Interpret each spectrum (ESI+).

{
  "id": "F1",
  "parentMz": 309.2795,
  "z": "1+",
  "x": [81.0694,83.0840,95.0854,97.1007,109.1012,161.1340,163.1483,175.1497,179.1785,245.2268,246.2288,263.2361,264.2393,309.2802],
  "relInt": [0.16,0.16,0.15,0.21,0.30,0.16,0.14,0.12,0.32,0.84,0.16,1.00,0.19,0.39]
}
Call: C20H37O2+; most likely C20H36O2 as [M+H]+. No structure assigned. Class: Fatty Acyls. Confidence 0.95. Retention time: 7.9 min.
Annotated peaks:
309.2802 = precursor
263.2361 = C18H31O+
179.1785 = C13H23+
163.1483 = C12H19+
109.1012 = C8H13+
97.1007 = C7H13+
95.0854 = C7H11+
81.0694 = C6H9+

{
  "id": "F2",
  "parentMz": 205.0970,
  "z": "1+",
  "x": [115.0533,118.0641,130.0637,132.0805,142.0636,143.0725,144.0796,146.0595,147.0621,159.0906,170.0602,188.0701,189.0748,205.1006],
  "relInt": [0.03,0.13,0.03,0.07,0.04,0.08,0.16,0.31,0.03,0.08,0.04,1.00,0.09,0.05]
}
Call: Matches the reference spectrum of Tryptophan. Formula C11H12N2O2, ion [M+H]+, structure NC(Cc1c[nH]c2ccccc12)C(=O)O. Could also be O=C(O)CNCc1c[nH]c2ccccc12. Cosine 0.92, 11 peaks. Retention time: 0.8 min.
Annotated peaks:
188.0701 = C11H10NO2+
170.0602 = C11H8NO+
159.0906 = C10H11N2+
146.0595 = C9H8NO+
144.0796 = C10H10N+
142.0636 = C10H8N+
132.0805 = C9H10N+
130.0637 = C9H8N+
118.0641 = C8H8N+
115.0533 = C9H7+

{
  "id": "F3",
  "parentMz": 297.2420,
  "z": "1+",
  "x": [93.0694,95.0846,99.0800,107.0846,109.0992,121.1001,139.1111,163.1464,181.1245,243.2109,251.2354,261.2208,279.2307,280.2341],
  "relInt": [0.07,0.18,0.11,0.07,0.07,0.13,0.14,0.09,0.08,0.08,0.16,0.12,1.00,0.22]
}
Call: C18H33O3+; most likely C18H32O3 as [M+H]+. No structure assigned. Confidence 0.87. Retention time: 5.3 min.
Annotated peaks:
279.2307 = C18H31O2+
261.2208 = C18H29O+
251.2354 = C17H31O+
163.1464 = C12H19+
139.1111 = C9H15O+
121.1001 = C9H13+
107.0846 = C8H11+
99.0800 = C6H11O+
95.0846 = C7H11+
93.0694 = C7H9+

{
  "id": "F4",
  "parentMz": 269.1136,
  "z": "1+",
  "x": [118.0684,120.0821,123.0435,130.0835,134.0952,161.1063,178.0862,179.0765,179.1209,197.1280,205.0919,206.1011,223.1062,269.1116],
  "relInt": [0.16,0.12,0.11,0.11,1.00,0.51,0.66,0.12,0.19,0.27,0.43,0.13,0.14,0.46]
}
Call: C12H17N2O5+; most likely C12H16N2O5 as [M+H]+. No structure assigned. Class: Carboxylic acids and derivatives. Confidence 0.94. Retention time: 2.0 min.
Possible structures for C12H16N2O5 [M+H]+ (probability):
NC(CCCCn1c(C=O)ccc1C(=O)O)C(=O)O (in silico) (0.18)
something else (0.82)
Annotated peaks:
269.1116 = precursor
223.1062 = C11H15N2O3+
197.1280 = C10H17N2O2+
178.0862 = C10H12NO2+
161.1063 = C10H13N2+
134.0952 = C9H12N+
123.0435 = C7H7O2+

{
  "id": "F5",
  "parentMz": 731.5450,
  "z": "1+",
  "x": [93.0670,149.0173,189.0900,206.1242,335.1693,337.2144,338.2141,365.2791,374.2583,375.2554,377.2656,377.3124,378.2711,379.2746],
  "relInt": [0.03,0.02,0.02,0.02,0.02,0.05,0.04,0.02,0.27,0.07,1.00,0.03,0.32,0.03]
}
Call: Ion formula C42H76NaO8+; adduct and structure open. Confidence 0.99. Retention time: 6.0 min.
Annotated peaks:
374.2583 = C27H34O+•
337.2144 = C23H29O2+

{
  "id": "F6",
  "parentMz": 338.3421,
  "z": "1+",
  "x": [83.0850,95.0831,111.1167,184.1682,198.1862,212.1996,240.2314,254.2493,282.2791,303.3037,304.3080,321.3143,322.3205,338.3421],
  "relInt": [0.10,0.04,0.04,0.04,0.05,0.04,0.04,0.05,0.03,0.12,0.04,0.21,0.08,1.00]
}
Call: C22H44NO+; most likely C22H43NO as [M+H]+. No structure assigned. Class: Fatty Acyls. Confidence 0.94. Retention time: 7.9 min.
Annotated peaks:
338.3421 = precursor
321.3143 = C22H41O+
303.3037 = C22H39+
240.2314 = C15H30NO+
212.1996 = C13H26NO+
184.1682 = C11H22NO+
111.1167 = C8H15+
83.0850 = C6H11+

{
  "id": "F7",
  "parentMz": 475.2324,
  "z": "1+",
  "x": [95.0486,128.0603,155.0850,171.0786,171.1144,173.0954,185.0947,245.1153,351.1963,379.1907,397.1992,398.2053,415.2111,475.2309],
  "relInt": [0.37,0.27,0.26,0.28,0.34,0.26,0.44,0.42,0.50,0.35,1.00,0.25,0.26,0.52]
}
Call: Ion formula C26H35O8+; adduct and structure open. Confidence 0.98. Retention time: 3.0 min.
Annotated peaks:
475.2309 = precursor
415.2111 = C24H31O6+
397.1992 = C24H29O5+
245.1153 = C15H17O3+
185.0947 = C13H13O+
173.0954 = C12H13O+
155.0850 = C12H11+
95.0486 = C6H7O+

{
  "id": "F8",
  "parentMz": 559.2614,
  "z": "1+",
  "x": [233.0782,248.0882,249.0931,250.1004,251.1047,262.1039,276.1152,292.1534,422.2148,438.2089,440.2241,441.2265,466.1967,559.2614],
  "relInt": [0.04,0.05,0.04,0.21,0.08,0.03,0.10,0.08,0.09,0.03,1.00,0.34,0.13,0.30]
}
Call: C33H36FN2O5+; most likely C33H35FN2O5 as [M+H]+. No structure assigned. Class: Pyrroles. Confidence 0.95. Retention time: 4.1 min.
Annotated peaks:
559.2614 = precursor
276.1152 = C16H17FO3+•

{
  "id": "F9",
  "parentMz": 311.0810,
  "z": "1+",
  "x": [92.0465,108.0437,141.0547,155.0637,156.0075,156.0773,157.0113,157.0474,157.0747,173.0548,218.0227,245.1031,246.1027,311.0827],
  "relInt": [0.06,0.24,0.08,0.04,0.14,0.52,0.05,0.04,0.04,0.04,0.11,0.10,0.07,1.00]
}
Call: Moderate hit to Sulfadoxine, COc1ncnc(NS(=O)(=O)c2ccc(N)cc2)c1OC; C12H14N4O4S as [M+H]+. The formula is firmer than the structure. Could also be Sulfadimethoxine (COc1cc(NS(=O)(=O)c2ccc(N)cc2)nc(OC)n1). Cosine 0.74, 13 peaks. Retention time: 2.9 min.
Annotated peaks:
311.0827 = precursor
245.1031 = C12H13N4O2+
218.0227 = C6H8N3O4S+
173.0548 = C6H9N2O4+
157.0747 = C10H9N2+
155.0637 = C7H11N2S+
141.0547 = C7H9O3+
108.0437 = C6H6NO+

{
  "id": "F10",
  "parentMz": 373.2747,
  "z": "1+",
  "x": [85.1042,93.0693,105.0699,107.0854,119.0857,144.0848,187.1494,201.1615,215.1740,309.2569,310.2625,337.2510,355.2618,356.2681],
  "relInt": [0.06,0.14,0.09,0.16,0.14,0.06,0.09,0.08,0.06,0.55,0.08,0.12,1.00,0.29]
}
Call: Ion formula C24H37O3+; adduct and structure open. Confidence 1.00. Retention time: 5.6 min.
Annotated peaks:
355.2618 = C24H35O2+
337.2510 = C24H33O+
309.2569 = C23H33+
119.0857 = C9H11+
107.0854 = C8H11+
105.0699 = C8H9+
93.0693 = C7H9+

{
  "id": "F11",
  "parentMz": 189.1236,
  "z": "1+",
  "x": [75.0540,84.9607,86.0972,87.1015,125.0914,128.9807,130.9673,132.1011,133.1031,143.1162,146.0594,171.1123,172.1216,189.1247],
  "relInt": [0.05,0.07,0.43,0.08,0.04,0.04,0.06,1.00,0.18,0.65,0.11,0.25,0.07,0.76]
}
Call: Putatively Gly-Leu (C8H16N2O3, [M+H]+): CC(C)CC(NC(=O)CN)C(=O)O Isomers are not excluded. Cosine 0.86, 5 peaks. Retention time: 0.6 min.
Annotated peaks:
189.1247 = precursor
171.1123 = C8H15N2O2+
132.1011 = C6H14NO2+

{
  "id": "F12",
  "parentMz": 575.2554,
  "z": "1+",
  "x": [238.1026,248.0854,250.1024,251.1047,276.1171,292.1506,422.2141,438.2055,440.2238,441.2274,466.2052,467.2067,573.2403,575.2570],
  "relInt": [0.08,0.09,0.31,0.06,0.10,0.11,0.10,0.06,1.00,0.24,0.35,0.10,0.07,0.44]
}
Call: Ion formula C33H36FN2O6+; adduct and structure open. Class: Pyrroles. Confidence 1.00. Retention time: 3.9 min.
Annotated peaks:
575.2570 = precursor
422.2141 = C29H27FN2+•
276.1171 = C19H15FN+
250.1024 = C17H13FN+
248.0854 = C17H11FN+

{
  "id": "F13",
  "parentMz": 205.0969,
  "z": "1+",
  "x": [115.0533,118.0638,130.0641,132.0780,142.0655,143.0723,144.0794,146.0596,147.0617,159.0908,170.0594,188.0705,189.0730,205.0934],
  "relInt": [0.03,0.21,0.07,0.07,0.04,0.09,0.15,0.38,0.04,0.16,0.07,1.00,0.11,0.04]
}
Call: C11H12N2O2, seen as [M+H]+. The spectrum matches Tryptophan, NC(Cc1c[nH]c2ccccc12)C(=O)O (MSI level 2). Alternative with the same formula: O=C(O)CNCc1c[nH]c2ccccc12. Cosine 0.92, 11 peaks. Retention time: 0.9 min.
Annotated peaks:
188.0705 = C11H10NO2+
170.0594 = C11H8NO+
159.0908 = C10H11N2+
146.0596 = C9H8NO+
144.0794 = C10H10N+
130.0641 = C9H8N+
118.0638 = C8H8N+
115.0533 = C9H7+

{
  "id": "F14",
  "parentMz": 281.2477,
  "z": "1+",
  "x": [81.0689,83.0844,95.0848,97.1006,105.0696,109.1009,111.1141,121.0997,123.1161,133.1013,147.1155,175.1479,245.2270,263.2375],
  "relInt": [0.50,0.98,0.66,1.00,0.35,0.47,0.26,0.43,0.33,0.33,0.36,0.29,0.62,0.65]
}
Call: Ion formula C18H33O2+; adduct and structure open. Confidence 1.00. Retention time: 6.5 min.
Annotated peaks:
147.1155 = C11H15+
133.1013 = C10H13+
123.1161 = C9H15+
121.0997 = C9H13+
109.1009 = C8H13+
105.0696 = C8H9+
97.1006 = C7H13+
95.0848 = C7H11+
83.0844 = C6H11+
81.0689 = C6H9+

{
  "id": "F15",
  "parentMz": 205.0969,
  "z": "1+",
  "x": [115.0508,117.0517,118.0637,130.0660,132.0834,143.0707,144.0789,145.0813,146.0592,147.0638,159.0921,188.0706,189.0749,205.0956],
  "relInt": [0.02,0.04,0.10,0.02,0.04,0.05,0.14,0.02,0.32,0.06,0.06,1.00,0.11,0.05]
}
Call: Level 2: Tryptophan | C11H12N2O2 | [M+H]+ | NC(Cc1c[nH]c2ccccc12)C(=O)O Could also be O=C(O)CNCc1c[nH]c2ccccc12. Class: Organoheterocyclic compounds > Indoles and derivatives. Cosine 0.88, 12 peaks. Retention time: 1.0 min.
Annotated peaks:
205.0956 = precursor
188.0706 = C11H10NO2+
146.0592 = C9H8NO+
118.0637 = C8H8N+

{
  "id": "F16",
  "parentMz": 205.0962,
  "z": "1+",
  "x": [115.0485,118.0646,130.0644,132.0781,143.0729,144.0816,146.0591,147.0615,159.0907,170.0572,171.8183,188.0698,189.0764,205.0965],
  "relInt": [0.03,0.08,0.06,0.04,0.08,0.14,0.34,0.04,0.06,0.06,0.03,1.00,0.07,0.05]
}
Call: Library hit: Tryptophan; C11H12N2O2; [M+H]+; NC(Cc1c[nH]c2ccccc12)C(=O)O. The isomer O=C(O)CNCc1c[nH]c2ccccc12 fits about as well. (Organoheterocyclic compounds > Indoles and derivatives). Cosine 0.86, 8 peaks. Retention time: 0.8 min.
Annotated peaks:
205.0965 = precursor
188.0698 = C11H10NO2+
159.0907 = C10H11N2+
146.0591 = C9H8NO+
130.0644 = C9H8N+
118.0646 = C8H8N+

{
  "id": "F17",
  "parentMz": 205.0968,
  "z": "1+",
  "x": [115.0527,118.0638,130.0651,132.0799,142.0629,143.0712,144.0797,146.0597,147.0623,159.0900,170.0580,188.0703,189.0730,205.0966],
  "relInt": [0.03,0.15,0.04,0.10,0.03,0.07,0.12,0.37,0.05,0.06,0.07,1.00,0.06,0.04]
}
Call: Neutral formula C11H12N2O2 ([M+H]+); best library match Tryptophan, SMILES NC(Cc1c[nH]c2ccccc12)C(=O)O. The spectrum does not separate it from O=C(O)CNCc1c[nH]c2ccccc12. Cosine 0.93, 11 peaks. Retention time: 0.8 min.
Annotated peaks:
205.0966 = precursor
188.0703 = C11H10NO2+
159.0900 = C10H11N2+
146.0597 = C9H8NO+
144.0797 = C10H10N+
132.0799 = C9H10N+
130.0651 = C9H8N+
118.0638 = C8H8N+
115.0527 = C9H7+

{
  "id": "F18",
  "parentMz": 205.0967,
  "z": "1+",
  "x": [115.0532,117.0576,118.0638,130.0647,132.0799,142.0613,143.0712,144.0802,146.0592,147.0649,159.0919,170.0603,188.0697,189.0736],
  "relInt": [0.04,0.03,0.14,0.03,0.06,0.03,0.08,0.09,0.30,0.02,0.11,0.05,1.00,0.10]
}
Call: Putatively Tryptophan (C11H12N2O2, [M+H]+): NC(Cc1c[nH]c2ccccc12)C(=O)O The spectrum does not separate it from O=C(O)CNCc1c[nH]c2ccccc12. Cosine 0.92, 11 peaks. Retention time: 0.9 min.
Annotated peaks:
188.0697 = C11H10NO2+
146.0592 = C9H8NO+
144.0802 = C10H10N+
132.0799 = C9H10N+
130.0647 = C9H8N+
118.0638 = C8H8N+
115.0532 = C9H7+

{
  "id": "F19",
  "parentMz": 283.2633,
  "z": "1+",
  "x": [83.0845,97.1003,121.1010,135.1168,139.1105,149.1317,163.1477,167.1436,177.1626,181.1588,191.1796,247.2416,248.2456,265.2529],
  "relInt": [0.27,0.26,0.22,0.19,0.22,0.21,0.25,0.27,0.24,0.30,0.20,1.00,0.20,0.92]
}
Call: Ion formula C18H35O2+; adduct and structure open. Confidence 1.00. Retention time: 5.5 min.
Annotated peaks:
247.2416 = C18H31+
149.1317 = C11H17+
139.1105 = C9H15O+
135.1168 = C10H15+
121.1010 = C9H13+
97.1003 = C7H13+
83.0845 = C6H11+

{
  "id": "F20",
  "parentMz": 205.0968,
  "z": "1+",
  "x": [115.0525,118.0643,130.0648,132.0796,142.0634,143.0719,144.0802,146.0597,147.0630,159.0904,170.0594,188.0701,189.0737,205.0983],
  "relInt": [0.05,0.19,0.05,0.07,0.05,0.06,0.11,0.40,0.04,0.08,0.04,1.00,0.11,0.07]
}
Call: Tryptophan, C11H12N2O2, [M+H]+, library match (level 2). SMILES C(c1c[nH]c2ccccc12)C(N)C(=O)O The spectrum does not separate it from O=C(O)CNCc1c[nH]c2ccccc12. (Organoheterocyclic compounds > Indoles and derivatives). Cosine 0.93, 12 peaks. Retention time: 0.9 min.
Annotated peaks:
205.0983 = precursor
188.0701 = C11H10NO2+
170.0594 = C11H8NO+
159.0904 = C10H11N2+
146.0597 = C9H8NO+
144.0802 = C10H10N+
132.0796 = C9H10N+
130.0648 = C9H8N+
118.0643 = C8H8N+

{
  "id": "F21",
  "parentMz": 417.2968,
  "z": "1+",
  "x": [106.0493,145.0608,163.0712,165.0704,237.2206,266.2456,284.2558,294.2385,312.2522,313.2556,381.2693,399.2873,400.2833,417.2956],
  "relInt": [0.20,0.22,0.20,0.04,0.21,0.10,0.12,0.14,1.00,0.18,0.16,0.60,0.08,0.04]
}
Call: C21H41N2O6+; most likely C21H40N2O6 as [M+H]+. No structure assigned. Class: Carboxylic acids and derivatives. Confidence 0.96. Retention time: 4.6 min.
Possible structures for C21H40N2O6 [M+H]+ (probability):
CCCCCCCCCCCCCC(O)CC(=O)NCC(=O)NC(CO)C(=O)O (in silico) (0.20)
CC(C)CCCCCCCCCCC(O)CC(=O)NCC(=O)NC(CO)C(=O)O (in silico) (0.04)
something else (0.76)
Annotated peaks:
417.2956 = precursor
312.2522 = C18H34NO3+
266.2456 = C17H32NO+
237.2206 = C16H29O+
163.0712 = C5H11N2O4+
145.0608 = C5H9N2O3+
106.0493 = C3H8NO3+

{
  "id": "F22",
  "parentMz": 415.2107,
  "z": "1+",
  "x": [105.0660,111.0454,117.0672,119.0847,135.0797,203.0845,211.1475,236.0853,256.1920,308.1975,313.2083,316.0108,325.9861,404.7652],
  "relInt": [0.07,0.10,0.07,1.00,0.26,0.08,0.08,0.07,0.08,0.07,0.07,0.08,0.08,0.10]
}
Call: Ion formula C24H31O6+; adduct and structure open. Confidence 0.96. Retention time: 4.0 min.
Annotated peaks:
211.1475 = C16H19+
203.0845 = C16H11+
135.0797 = C9H11O+
119.0847 = C9H11+

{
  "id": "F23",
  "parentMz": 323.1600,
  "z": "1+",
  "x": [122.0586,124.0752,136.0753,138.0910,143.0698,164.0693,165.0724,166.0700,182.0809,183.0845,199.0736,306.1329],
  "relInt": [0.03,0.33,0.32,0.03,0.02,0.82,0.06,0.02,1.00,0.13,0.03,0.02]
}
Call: Ion formula probably C16H23N2O5+. Confidence 0.51. Retention time: 2.5 min.
Annotated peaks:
182.0809 = C9H12NO3+
164.0693 = C9H10NO2+
136.0753 = C8H10NO+
124.0752 = C7H10NO+

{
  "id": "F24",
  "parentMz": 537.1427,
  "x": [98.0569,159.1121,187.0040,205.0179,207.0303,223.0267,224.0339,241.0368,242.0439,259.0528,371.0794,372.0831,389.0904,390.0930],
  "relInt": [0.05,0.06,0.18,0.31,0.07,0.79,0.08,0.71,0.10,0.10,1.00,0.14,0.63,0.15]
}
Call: Unknown. Retention time: 2.5 min.

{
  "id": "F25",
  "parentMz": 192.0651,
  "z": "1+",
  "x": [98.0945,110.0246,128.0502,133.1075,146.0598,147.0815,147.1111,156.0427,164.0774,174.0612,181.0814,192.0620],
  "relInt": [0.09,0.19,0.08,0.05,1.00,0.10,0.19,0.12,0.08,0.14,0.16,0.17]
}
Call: C10H10NO3+; most likely C10H9NO3 as [M+H]+. No structure assigned. Confidence 0.95. Retention time: 2.4 min.
Possible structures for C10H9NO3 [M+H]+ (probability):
(2-oxo-2,3-dihydro-1H-indol-3-yl)acetic acid, O=C(O)CC1C(O)=Nc2ccccc21 (0.18)
5-hydroxyindole-3-acetic acid, O=C(O)Cc1c[nH]c2ccc(O)cc12 (0.04)
something else (0.78)
Annotated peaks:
156.0427 = C10H6NO+
146.0598 = C9H8NO+

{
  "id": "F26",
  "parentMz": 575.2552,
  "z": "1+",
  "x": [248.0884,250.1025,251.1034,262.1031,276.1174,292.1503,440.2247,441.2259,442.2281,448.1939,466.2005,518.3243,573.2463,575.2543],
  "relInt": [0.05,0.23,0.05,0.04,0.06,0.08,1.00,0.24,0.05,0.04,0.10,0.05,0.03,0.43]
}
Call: [M+H]+ of C33H35FN2O6. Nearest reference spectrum para-Hydroxyatorvastatin, CC(C)c1c(C(=O)Nc2ccc(O)cc2)c(-c2ccccc2)c(-c2ccc(F)cc2)n1CCC(O)CC(O)CC(=O)O; the fit is partial, so an isomer is as likely. Ambiguous: ortho-Hydroxyatorvastatin (CC(C)c1c(C(=O)Nc2ccccc2O)c(-c2ccccc2)c(-c2ccc(F)cc2)n1CCC(O)CC(O)CC(=O)O) fits too. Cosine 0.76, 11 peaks. Retention time: 3.3 min.
Annotated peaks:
575.2543 = precursor
440.2247 = C29H29FN2O+•
276.1174 = C19H15FN+

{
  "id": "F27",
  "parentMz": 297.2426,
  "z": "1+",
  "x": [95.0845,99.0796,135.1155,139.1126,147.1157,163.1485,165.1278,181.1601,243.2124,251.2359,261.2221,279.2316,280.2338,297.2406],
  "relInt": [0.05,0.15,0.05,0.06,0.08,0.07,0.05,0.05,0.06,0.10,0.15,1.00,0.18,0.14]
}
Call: C18H33O3+; most likely C18H32O3 as [M+H]+. No structure assigned. Confidence 0.86. Retention time: 5.3 min.
Annotated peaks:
297.2406 = precursor
279.2316 = C18H31O2+
251.2359 = C17H31O+
147.1157 = C11H15+
135.1155 = C10H15+
99.0796 = C6H11O+
95.0845 = C7H11+

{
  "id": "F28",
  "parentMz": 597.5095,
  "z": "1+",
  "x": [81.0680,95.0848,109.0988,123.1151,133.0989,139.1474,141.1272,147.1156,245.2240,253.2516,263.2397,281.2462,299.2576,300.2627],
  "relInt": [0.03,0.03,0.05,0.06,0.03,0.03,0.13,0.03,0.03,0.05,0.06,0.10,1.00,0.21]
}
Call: Ion formula C36H69O6+; adduct and structure open. Class: Fatty Acyls. Confidence 1.00. Retention time: 5.7 min.
Annotated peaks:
299.2576 = C18H35O3+
281.2462 = C18H33O2+
253.2516 = C17H33O+
141.1272 = C9H17O+

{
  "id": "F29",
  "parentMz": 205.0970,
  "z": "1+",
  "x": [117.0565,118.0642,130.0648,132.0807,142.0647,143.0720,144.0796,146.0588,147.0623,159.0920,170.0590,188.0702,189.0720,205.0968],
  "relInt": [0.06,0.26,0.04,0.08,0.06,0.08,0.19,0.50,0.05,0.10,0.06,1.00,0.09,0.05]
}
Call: Level 2: Tryptophan | C11H12N2O2 | [M+H]+ | NC(Cc1c[nH]c2ccccc12)C(=O)O The spectrum does not separate it from O=C(O)CNCc1c[nH]c2ccccc12. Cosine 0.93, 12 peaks. Retention time: 0.9 min.
Annotated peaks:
205.0968 = precursor
188.0702 = C11H10NO2+
170.0590 = C11H8NO+
146.0588 = C9H8NO+
144.0796 = C10H10N+
142.0647 = C10H8N+
132.0807 = C9H10N+
130.0648 = C9H8N+
118.0642 = C8H8N+

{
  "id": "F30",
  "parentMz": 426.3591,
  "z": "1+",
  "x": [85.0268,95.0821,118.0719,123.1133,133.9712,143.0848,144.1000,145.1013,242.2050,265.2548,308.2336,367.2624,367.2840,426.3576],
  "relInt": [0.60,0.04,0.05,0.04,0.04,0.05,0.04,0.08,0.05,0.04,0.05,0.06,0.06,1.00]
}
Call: Fragments are those of a acylcarnitine. Mass fits CAR 18:1, C25H47NO4, as [M+H]+. Retention time: 5.4 min.
Annotated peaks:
426.3576 = precursor
145.1013 = C11H13+
143.0848 = C11H11+

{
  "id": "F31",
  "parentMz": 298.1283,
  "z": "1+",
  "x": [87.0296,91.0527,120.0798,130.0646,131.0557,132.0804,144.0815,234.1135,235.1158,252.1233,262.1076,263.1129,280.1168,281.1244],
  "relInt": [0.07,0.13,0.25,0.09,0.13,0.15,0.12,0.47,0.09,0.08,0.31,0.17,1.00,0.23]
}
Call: C14H20NO6+; most likely C14H19NO6 as [M+H]+. No structure assigned. Confidence 0.94. Retention time: 0.5 min.
Possible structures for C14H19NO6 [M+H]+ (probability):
O=C(O)C(Cc1ccccc1)NCC1(O)OCC(O)C1O (0.24)
O=C(O)C(Cc1ccccc1)NCC(=O)C(O)C(O)CO (0.19)
something else (0.57)
Annotated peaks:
281.1244 = C14H19NO5+•
280.1168 = C14H18NO5+
132.0804 = C9H10N+
130.0646 = C9H8N+
120.0798 = C8H10N+

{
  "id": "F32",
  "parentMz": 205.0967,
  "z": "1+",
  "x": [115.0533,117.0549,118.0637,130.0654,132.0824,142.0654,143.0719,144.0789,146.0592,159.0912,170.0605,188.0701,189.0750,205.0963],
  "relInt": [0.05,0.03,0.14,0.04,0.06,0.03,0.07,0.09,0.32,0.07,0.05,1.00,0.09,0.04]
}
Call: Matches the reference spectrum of Tryptophan. Formula C11H12N2O2, ion [M+H]+, structure NC(Cc1c[nH]c2ccccc12)C(=O)O. Could also be O=C(O)CNCc1c[nH]c2ccccc12. Class: Organoheterocyclic compounds / Indoles and derivatives. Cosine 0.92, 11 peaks. Retention time: 0.9 min.
Annotated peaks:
205.0963 = precursor
188.0701 = C11H10NO2+
159.0912 = C10H11N2+
146.0592 = C9H8NO+
142.0654 = C10H8N+
130.0654 = C9H8N+
118.0637 = C8H8N+
115.0533 = C9H7+

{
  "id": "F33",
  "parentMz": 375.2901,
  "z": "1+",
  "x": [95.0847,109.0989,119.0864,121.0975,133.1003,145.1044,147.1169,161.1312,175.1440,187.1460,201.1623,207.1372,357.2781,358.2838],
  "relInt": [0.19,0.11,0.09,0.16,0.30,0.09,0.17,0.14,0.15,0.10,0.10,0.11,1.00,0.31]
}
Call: Ion formula C24H39O3+; adduct and structure open. Class: Steroids and steroid derivatives. Confidence 0.98. Retention time: 4.2 min.
Annotated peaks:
357.2781 = C24H37O2+
207.1372 = C13H19O2+
201.1623 = C15H21+
161.1312 = C12H17+
147.1169 = C11H15+
133.1003 = C10H13+
95.0847 = C7H11+

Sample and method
Organism: Homo sapiens
MS platform: maXis
This injection: material: feces; method: reverse phase C18, ESI positive, maXis II; extract: methanol-water (1:1); clinical group: healthy
Title: twin study
Accession: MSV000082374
